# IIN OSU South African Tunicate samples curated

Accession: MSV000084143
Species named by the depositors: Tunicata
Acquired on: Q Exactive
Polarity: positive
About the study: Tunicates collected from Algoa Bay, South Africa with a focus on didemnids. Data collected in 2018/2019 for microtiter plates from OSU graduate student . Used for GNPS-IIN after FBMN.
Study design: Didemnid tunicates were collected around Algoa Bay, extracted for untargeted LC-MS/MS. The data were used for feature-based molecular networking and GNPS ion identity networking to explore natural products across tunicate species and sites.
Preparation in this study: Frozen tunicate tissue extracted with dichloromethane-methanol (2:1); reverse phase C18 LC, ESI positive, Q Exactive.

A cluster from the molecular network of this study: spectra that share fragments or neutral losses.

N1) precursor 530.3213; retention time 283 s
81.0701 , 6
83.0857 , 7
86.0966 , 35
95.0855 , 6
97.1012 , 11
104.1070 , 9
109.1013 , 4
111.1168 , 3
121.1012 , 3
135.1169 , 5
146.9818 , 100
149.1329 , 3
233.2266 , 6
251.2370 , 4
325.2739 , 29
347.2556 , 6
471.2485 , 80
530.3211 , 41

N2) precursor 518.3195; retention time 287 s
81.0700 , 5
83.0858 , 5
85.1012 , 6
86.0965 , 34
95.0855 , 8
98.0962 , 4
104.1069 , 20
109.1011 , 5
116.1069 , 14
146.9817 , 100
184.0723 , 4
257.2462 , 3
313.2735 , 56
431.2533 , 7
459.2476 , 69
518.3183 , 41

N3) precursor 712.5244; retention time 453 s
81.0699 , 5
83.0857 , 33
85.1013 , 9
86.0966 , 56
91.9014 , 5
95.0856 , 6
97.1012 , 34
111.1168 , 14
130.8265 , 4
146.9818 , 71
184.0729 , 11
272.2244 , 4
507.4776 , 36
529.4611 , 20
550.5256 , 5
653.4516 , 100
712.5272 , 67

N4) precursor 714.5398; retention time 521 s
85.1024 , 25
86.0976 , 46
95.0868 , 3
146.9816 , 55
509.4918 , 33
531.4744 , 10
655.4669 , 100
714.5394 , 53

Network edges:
N4 = N3 +H2 (2.0154)
N4 = N2 +C14H28 (196.2203)
N1 = N2 +C (12.0018)

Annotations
N4: [M+Na]+ of LPC 30:0, C38H78NO7P.
N3: Likely formula C38H76NO7P ([M+Na]+, ion C38H76NNaO7P+). Estimated probability 1.00.
N2: C24H50NO7P, [M+Na]+: LPC 16:0 or an isomer (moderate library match). Branching and the place of the chain on the backbone are not determined.
N1: [M+Na]+ of LPC 17:1, C25H50NO7P. Estimated probability 0.91.
